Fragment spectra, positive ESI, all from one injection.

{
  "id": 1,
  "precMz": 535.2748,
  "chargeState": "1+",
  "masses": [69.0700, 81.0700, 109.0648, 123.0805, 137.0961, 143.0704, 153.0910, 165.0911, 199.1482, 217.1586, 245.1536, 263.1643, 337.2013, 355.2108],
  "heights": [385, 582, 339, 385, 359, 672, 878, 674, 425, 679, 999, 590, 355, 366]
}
Composition C25H43O12+; not identified further. Observed at 5.6 min.
Assigned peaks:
  355.2108 C19H31O6+
  337.2013 C19H29O5+
  263.1643 C16H23O3+
  245.1536 C16H21O2+
  217.1586 C15H21O+
  199.1482 C15H19+
  165.0911 C10H13O2+
  153.0910 C9H13O2+
  143.0704 C7H11O3+
  137.0961 C9H13O+
  123.0805 C8H11O+
  109.0648 C7H9O+
  81.0700 C6H9+
  69.0700 C5H9+

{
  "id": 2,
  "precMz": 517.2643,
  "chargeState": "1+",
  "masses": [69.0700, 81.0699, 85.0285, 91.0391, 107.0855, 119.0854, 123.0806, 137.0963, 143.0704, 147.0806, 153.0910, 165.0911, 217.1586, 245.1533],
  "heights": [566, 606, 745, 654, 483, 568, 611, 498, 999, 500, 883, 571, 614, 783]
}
Ion formula probably C25H41O11+. Observed at 5.6 min.
Assigned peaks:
  245.1533 C16H21O2+
  217.1586 C15H21O+
  165.0911 C10H13O2+
  153.0910 C9H13O2+
  147.0806 C10H11O+
  143.0704 C7H11O3+
  137.0963 C9H13O+
  123.0806 C8H11O+
  119.0854 C9H11+
  107.0855 C8H11+
  91.0391 C3H7O3+
  85.0285 C4H5O2+
  81.0699 C6H9+
  69.0700 C5H9+

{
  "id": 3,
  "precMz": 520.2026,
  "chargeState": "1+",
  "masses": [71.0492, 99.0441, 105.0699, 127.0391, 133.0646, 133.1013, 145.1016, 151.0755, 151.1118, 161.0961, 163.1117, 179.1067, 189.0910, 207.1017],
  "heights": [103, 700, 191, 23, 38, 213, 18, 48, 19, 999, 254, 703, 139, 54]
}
Ion formula probably C22H34NO13+. Observed at 5.5 min.
Assigned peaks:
  207.1017 C12H15O3+
  189.0910 C12H13O2+
  179.1067 C11H15O2+
  163.1117 C11H15O+
  161.0961 C11H13O+
  151.0755 C9H11O2+
  133.1013 C10H13+
  105.0699 C8H9+
  99.0441 C5H7O2+
  71.0492 C4H7O+

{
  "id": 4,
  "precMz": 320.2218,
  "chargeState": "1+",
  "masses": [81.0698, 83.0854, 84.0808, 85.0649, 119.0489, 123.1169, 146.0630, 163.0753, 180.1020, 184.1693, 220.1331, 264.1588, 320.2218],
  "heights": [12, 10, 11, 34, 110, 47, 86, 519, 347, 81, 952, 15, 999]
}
C19H30NO3+; most likely C19H29NO3 as [M+H]+. No structure assigned. Class: Benzene and substituted derivatives. Observed at 5.6 min.
Structure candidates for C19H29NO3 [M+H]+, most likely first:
  Cc1ccc(C(=O)OCCN2C(C)(C)CC(O)CC2(C)C)cc1 (in silico) (0.15)
  none of these (0.85)
Assigned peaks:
  320.2218 C19H30NO3+ precursor
  220.1331 C13H18NO2+
  184.1693 C11H22NO+
  180.1020 C10H14NO2+
  163.0753 C10H11O2+
  123.1169 C9H15+
  119.0489 C8H7O+

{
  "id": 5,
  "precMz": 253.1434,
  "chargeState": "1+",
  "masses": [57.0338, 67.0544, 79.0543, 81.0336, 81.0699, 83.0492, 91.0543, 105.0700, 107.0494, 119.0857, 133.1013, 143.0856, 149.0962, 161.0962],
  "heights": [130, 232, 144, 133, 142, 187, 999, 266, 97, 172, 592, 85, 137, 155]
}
Composition C14H21O4+; not identified further. Observed at 5.6 min.
Assigned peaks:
  161.0962 C11H13O+ loss of C3H8O3
  149.0962 C10H13O+
  143.0856 C11H11+
  133.1013 C10H13+
  119.0857 C9H11+
  107.0494 C7H7O+
  105.0700 C8H9+
  91.0543 C7H7+
  83.0492 C5H7O+
  81.0699 C6H9+
  81.0336 C5H5O+
  79.0543 C6H7+
  67.0544 C5H7+
  57.0338 C3H5O+

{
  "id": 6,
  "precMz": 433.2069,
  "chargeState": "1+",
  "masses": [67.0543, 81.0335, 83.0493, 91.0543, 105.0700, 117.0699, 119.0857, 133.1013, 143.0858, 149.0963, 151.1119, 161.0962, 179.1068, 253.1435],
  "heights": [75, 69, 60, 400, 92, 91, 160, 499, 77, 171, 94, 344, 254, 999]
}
C20H33O10+; most likely C20H32O10 as [M+H]+. No structure assigned. Observed at 5.6 min.
Assigned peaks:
  253.1435 C14H21O4+
  179.1068 C11H15O2+
  161.0962 C11H13O+
  151.1119 C10H15O+
  149.0963 C10H13O+
  143.0858 C11H11+
  133.1013 C10H13+
  119.0857 C9H11+
  117.0699 C9H9+
  105.0700 C8H9+
  91.0543 C7H7+
  83.0493 C5H7O+
  81.0335 C5H5O+
  67.0543 C5H7+

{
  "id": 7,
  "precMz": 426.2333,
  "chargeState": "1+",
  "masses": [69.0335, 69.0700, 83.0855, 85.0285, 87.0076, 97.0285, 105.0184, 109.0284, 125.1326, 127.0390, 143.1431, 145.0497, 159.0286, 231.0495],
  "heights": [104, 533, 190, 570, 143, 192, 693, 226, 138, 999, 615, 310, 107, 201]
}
C18H36NO10+; most likely C18H32O10 as [M+NH4]+. No structure assigned. Observed at 5.6 min.
Assigned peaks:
  231.0495 C9H11O7+
  159.0286 C6H7O5+
  145.0497 C6H9O4+
  143.1431 C9H19O+
  127.0390 C6H7O3+
  125.1326 C9H17+
  109.0284 C6H5O2+
  105.0184 C3H5O4+
  97.0285 C5H5O2+
  87.0076 C3H3O3+
  85.0285 C4H5O2+
  83.0855 C6H11+
  69.0700 C5H9+
  69.0335 C4H5O+

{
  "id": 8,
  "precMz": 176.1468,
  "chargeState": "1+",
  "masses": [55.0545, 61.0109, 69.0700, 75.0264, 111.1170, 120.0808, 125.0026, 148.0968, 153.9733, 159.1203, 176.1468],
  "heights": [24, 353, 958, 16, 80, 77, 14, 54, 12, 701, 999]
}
Composition C9H22NS+; not identified further. Observed at 5.6 min.
Assigned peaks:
  176.1468 C9H22NS+ precursor
  159.1203 C9H19S+ loss of NH3
  111.1170 C8H15+ loss of CH7NS
  69.0700 C5H9+
  61.0109 C2H5S+

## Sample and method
Organism: Arabidopsis thaliana
Instrument: Q Exactive
Genotype: tt4-2 mutant expressing kava SPS2
Dataset: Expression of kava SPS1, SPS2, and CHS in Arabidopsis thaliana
